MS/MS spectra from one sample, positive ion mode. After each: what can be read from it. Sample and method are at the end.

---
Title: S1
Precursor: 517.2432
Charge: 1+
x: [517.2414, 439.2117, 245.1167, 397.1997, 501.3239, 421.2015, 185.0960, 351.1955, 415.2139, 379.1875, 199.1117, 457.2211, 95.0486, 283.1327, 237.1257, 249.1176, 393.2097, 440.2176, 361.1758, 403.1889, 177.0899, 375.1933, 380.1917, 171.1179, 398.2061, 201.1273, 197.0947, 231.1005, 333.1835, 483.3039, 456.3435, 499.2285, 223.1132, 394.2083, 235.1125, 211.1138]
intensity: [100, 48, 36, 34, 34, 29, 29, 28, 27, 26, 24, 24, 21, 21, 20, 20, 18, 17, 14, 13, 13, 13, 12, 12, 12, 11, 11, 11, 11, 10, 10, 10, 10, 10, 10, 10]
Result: Assigned ions: 439.2117 C26H31O6+, 397.1997 C24H29O5+, 245.1167 C15H17O3+. C28H37O9+; most likely C28H36O9 as [M+H]+. No structure assigned. tR 4.4 min.

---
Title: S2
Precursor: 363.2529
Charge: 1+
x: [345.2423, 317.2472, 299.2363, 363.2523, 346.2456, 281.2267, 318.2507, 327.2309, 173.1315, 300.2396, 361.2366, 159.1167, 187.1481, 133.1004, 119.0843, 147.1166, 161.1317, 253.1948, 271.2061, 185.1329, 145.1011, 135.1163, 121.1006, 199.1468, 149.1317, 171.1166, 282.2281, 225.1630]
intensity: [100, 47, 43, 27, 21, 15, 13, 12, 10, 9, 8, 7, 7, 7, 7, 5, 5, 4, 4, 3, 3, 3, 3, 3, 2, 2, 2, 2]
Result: Assigned ions: 345.2423 C22H33O3+, 327.2309 C22H31O2+, 317.2472 C21H33O2+, 299.2363 C21H31O+, 281.2267 C21H29+, 173.1315 C13H17+. C22H35O4+; most likely C22H34O4 as [M+H]+. No structure assigned. tR 4.4 min.

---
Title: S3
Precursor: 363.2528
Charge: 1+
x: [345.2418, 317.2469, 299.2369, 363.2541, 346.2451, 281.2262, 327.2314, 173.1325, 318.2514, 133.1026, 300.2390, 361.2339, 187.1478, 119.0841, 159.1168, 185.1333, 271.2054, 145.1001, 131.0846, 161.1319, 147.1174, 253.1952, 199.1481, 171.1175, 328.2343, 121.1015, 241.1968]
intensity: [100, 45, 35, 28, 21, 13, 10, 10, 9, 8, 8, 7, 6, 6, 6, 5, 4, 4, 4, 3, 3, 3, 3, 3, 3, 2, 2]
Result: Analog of Hecogenin (CC1CCC2(OC1)OC1CC3C4CCC5CC(O)CCC5(C)C4CC(=O)C3(C)C1C2C); mass difference -68.0626, -C5H8. Formula C22H34O4, [M+H]+. The formula is firmer than the structure. tR 4.4 min.

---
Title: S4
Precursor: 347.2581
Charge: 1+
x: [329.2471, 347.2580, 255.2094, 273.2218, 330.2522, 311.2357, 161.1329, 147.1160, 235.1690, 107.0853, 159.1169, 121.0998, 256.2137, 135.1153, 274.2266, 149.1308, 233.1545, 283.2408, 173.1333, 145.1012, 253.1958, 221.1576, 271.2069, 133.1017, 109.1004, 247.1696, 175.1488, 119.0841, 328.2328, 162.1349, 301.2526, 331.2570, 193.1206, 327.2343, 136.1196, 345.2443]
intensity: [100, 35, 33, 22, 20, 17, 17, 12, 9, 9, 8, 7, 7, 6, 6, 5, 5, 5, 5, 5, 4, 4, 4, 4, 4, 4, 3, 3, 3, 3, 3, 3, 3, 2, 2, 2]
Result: The ion is C22H35O3+. Class: Steroids and steroid derivatives. tR 4.4 min.
Chance of each structure: CC1C(=O)OC2CC3C4CCC5CC(O)CCC5(C)C4CCC3(C)C21 as [M+H]+, p=0.13 | Dinordeoxycholic acid, CC(C(=O)O)C1CCC2C3CCC4CC(O)CCC4(C)C3CC(O)C12C as [M+H-H2O]+, p=0.06 | Bis-nor-chenodeoxycholic-acid, CC(C(=O)O)C1CCC2C3C(O)CC4CC(O)CCC4(C)C3CCC12C as [M+H-H2O]+, p=0.04 | something else, p=0.77

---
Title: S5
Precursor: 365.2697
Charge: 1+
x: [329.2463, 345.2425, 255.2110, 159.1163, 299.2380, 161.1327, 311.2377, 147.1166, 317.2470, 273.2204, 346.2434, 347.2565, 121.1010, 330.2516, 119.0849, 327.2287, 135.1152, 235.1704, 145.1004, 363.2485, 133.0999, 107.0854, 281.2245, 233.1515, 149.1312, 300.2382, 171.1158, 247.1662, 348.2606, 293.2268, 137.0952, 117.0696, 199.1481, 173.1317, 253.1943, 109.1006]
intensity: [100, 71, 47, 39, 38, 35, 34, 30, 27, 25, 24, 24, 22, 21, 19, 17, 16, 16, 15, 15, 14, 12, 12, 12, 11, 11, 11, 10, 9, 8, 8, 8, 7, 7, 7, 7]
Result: C22H37O4+; most likely C22H36O4 as [M+H]+. No structure assigned. tR 4.5 min.

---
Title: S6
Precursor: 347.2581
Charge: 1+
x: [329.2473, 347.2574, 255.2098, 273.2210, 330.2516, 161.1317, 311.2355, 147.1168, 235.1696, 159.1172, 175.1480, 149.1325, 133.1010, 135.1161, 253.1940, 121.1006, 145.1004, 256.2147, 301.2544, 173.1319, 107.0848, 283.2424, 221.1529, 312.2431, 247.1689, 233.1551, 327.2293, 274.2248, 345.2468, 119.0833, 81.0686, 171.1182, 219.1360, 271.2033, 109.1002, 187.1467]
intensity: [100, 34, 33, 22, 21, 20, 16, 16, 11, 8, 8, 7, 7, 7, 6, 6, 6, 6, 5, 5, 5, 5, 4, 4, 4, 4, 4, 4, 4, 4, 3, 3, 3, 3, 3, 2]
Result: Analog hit: trihydroxycholestanoic acid | CC(CCCC(C)C1CCC2C3C(O)CC4CC(O)CCC4(C)C3CC(O)C12C)C(=O)O | [M+H-2H2O]+ | delta -68.0626 | -C5H8. Ion formula C22H35O3+. The scaffold is a hypothesis. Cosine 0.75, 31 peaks. Co-elutes with S5, which gives this ion as a fragment: possibly formed in the source. tR 4.5 min.

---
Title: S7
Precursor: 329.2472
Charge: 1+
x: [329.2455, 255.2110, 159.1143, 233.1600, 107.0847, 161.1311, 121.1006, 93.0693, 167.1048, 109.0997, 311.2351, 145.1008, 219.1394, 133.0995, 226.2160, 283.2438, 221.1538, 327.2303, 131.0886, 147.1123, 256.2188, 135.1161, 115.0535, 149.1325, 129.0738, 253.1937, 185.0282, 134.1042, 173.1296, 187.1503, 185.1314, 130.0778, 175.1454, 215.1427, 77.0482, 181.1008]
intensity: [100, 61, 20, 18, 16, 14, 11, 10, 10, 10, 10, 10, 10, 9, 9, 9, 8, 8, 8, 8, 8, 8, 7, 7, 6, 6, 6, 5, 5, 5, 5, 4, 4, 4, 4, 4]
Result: The ion is C22H33O2+. tR 4.5 min.
Chance of each structure: CC1C(=O)OC2CC3C4CCC5CC=CCC5(C)C4CCC3(C)C21 as [M+H]+, p=0.10 | 3Beta-Hydroxy-23,24-Bisnorchol-5-Enic Acid, CC(C(=O)O)C1CCC2C3CC=C4CC(O)CCC4(C)C3CCC12C as [M+H-H2O]+, p=0.06 | CC1C(=O)OC12CCC1C3CC=C4CCCCC4(C)C3CCC12C as [M+H]+, p=0.04 | something else, p=0.80

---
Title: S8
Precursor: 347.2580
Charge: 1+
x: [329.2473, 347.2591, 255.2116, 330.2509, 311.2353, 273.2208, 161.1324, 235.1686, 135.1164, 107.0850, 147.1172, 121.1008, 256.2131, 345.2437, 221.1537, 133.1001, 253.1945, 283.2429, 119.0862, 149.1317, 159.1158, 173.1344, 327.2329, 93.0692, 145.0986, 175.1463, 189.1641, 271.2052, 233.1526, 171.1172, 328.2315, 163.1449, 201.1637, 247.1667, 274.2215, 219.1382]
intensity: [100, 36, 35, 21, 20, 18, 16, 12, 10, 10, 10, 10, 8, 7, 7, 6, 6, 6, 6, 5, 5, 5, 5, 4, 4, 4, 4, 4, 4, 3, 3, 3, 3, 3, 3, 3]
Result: The ion is C22H35O3+. Class: Steroids and steroid derivatives. Possibly an in-source product of S5. tR 4.5 min.

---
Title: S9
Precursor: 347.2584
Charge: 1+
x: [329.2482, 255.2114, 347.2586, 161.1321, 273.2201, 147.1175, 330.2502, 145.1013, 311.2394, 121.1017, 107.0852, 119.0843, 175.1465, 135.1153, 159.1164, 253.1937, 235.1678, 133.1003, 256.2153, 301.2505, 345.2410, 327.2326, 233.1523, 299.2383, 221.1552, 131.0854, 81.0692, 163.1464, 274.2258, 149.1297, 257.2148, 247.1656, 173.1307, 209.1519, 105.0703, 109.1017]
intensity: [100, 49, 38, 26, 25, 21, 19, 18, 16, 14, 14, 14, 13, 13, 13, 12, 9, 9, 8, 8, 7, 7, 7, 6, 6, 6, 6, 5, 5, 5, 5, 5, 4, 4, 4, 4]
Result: Peaks explained: 329.2482 C22H33O2+, 273.2201 C19H29O+, 161.1321 C12H17+, 145.1013 C11H13+, 121.1017 C9H13+, 107.0852 C8H11+. The ion is C22H35O3+. Class: Steroids and steroid derivatives. tR 4.5 min.
Chance of each structure: CC1C(=O)OC2CC3C4CCC5CC(O)CCC5(C)C4CCC3(C)C21 as [M+H]+, p=0.13 | Dinordeoxycholic acid, CC(C(=O)O)C1CCC2C3CCC4CC(O)CCC4(C)C3CC(O)C12C as [M+H-H2O]+, p=0.06 | Bis-nor-chenodeoxycholic-acid, CC(C(=O)O)C1CCC2C3C(O)CC4CC(O)CCC4(C)C3CCC12C as [M+H-H2O]+, p=0.04 | something else, p=0.77

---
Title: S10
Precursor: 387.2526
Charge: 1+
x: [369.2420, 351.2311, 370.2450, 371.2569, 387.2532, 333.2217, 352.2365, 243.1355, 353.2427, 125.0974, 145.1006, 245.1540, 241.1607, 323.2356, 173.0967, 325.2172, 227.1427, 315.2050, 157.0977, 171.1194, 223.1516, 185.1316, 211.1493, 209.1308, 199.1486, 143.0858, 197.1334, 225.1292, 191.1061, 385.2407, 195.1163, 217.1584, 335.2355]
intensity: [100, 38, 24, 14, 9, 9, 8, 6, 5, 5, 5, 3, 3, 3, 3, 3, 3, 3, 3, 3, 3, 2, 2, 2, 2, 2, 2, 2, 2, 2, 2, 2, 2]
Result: The ion is C24H35O4+. Class: Steroids and steroid derivatives. tR 4.6 min.
Chance of each structure for C24H34O4 [M+H]+: 3,12-Dioxo-5beta-chol-14-en-24-oic Acid, CC(CCC(=O)O)C1CC=C2C3CCC4CC(=O)CCC4(C)C3CC(=O)C21C, p=0.12 | something else, p=0.88

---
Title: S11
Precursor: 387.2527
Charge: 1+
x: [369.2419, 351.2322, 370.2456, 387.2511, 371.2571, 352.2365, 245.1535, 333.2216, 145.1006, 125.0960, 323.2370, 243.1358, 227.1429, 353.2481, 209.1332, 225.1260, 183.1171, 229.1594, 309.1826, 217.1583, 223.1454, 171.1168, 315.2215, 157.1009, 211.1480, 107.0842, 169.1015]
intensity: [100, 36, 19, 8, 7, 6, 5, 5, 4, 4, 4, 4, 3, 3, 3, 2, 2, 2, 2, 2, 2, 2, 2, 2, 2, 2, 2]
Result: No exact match. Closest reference: 12-Ketolithocholic acid, CC(CCC(=O)O)C1CCC2C3CCC4CC(O)CCC4(C)C3CC(=O)C12C ([M+H-H2O]+ 373.2737), shifted by +13.9793 (+O -H2). That gives C24H35O4+. The formula is firmer than the structure. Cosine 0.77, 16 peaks. tR 4.6 min.

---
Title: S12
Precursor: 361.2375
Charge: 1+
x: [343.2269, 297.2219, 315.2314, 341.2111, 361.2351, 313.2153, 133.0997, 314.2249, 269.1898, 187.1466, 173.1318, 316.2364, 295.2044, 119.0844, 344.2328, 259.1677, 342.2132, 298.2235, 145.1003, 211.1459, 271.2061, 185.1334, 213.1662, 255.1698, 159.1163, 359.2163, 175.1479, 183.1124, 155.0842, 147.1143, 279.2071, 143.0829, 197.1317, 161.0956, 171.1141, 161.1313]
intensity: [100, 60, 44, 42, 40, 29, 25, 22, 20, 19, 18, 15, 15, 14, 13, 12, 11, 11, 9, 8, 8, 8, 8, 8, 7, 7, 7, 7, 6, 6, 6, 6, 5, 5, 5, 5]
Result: Peaks explained: 343.2269 C22H31O3+, 315.2314 C21H31O2+, 297.2219 C21H29O+. C22H33O4+; most likely C22H32O4 as [M+H]+. No structure assigned. tR 4.6 min.
Chance of each structure for C22H32O4 [M+H]+: CC(C(=O)O)C1CCC2C3CCC4CC5CCC4(C)C3(O5)C(=O)CC12C, p=0.10 | CC(=O)C1(O)CCC2C3CC=C4CC(OC=O)CCC4(C)C3CCC21C, p=0.03 | CC(=O)C1(C(=O)O)CCC2C3CC=C4CC(O)CCC4(C)C3CCC21C, p=0.03 | something else, p=0.84

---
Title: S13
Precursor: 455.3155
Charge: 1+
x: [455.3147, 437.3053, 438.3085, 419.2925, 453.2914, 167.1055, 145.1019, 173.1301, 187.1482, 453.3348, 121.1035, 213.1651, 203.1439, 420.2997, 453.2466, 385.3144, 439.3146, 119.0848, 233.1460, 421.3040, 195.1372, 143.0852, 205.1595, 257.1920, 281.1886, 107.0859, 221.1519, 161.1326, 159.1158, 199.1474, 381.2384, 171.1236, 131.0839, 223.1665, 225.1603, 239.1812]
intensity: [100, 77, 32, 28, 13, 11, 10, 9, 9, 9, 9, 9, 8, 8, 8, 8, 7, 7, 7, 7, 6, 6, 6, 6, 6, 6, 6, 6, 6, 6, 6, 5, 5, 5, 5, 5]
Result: Main product ions: 437.3053 C29H41O3+, 419.2925 C29H39O2+, 167.1055 C10H15O2+. The ion is C29H43O4+. tR 4.6 min.
Chance of each structure for C29H42O4 [M+H]+: C=C1C(=CC=C2CCCC3(C)C2CCC3C(C)CC2OC(=O)C(=C)C2CC)CC(O)CC1O, p=0.19 | C=C1C(=CC=C2CCCC3(C)C2CCC3C(C)CC2OC(=O)C(=C)C2(C)C)CC(O)CC1O, p=0.12 | something else, p=0.69

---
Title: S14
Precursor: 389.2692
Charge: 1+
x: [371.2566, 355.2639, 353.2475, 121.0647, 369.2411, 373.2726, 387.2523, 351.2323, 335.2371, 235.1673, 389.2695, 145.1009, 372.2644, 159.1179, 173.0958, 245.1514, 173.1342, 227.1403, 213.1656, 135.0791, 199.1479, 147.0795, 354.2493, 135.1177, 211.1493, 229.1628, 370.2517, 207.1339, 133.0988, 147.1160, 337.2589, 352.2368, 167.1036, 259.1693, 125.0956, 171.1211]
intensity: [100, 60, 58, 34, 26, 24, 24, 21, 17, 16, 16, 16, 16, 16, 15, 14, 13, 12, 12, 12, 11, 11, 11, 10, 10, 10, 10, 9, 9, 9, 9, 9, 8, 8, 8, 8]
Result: Assigned ions: 371.2566 C24H35O3+, 353.2475 C24H33O2+. The ion is C24H37O4+. Class: Steroids and steroid derivatives. tR 4.6 min.

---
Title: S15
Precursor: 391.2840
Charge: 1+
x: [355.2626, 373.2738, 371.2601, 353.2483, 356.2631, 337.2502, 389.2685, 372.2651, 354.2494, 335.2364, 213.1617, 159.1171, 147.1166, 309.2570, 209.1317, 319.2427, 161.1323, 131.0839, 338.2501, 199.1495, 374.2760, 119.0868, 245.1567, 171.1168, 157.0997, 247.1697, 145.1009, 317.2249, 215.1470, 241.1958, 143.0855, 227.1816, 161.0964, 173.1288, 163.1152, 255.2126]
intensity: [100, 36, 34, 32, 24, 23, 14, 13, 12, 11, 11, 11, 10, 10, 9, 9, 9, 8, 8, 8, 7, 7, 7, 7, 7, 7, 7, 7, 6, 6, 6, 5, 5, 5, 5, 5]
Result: Fragment formulas: 373.2738 C24H37O3+, 355.2626 C24H35O2+, 309.2570 C23H33+, 209.1317 C16H17+, 159.1171 C12H15+, 147.1166 C11H15+. The ion is C24H39O4+. Class: Steroids and steroid derivatives. tR 4.6 min.

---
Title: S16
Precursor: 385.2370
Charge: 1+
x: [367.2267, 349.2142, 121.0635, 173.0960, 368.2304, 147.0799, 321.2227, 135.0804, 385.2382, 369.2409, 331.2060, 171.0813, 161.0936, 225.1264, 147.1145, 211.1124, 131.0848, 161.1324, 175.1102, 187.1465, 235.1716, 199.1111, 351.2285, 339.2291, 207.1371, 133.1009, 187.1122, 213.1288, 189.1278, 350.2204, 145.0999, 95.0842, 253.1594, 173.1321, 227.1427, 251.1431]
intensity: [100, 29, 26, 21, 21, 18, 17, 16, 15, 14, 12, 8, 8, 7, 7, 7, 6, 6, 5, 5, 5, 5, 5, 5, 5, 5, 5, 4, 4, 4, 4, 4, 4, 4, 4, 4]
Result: Peaks explained: 367.2267 C24H31O3+, 349.2142 C24H29O2+, 173.0960 C12H13O+, 147.0799 C10H11O+. C24H33O4+; most likely C24H32O4 as [M+H]+. No structure assigned. tR 4.7 min.
Chance of each structure for C24H32O4 [M+H]+: CC(CCC(=O)O)C1CCC2C3CCC4=CC(=O)C=CC4(C)C3CC(=O)C12C, p=0.29 | CC12C=CC(=O)C=C1CCC1C2CCC2(C)C1C1CCC1C2(O)CCC(=O)O, p=0.07 | something else, p=0.64

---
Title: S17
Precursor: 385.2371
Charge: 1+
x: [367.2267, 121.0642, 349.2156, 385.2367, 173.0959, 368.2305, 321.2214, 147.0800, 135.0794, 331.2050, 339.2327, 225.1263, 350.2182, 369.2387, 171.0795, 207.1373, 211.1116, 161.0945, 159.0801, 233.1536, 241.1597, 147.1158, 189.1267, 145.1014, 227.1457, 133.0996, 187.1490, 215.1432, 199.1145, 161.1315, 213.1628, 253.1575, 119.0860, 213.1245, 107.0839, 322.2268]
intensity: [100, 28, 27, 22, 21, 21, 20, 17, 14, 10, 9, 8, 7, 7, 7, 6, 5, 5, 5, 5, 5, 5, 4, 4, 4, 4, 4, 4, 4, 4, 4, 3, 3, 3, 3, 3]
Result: The ion is C24H33O4+. tR 4.7 min.

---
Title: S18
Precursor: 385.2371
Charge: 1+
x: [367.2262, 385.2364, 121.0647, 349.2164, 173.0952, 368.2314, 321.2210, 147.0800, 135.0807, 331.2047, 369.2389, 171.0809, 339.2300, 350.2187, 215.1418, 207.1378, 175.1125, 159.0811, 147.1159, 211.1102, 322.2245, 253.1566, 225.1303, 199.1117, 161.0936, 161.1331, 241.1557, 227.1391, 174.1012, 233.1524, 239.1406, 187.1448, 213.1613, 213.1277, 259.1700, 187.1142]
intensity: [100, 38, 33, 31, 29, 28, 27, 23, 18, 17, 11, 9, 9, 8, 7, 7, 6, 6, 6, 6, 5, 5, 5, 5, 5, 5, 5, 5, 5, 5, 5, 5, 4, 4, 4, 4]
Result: Fragment formulas: 367.2262 C24H31O3+, 349.2164 C24H29O2+, 321.2210 C23H29O+, 173.0952 C12H13O+, 147.0800 C10H11O+, 121.0647 C8H9O+. The ion is C24H33O4+. Class: Steroids and steroid derivatives. tR 4.7 min.

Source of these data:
Organism or sample type: Homo sapiens
Instrument: maXis impact HD
Extract: 90% ethanol-water
Material: stool (fecal swab)
Method: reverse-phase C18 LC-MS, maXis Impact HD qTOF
Dataset: American Gut Phase 1 - Metabolomics
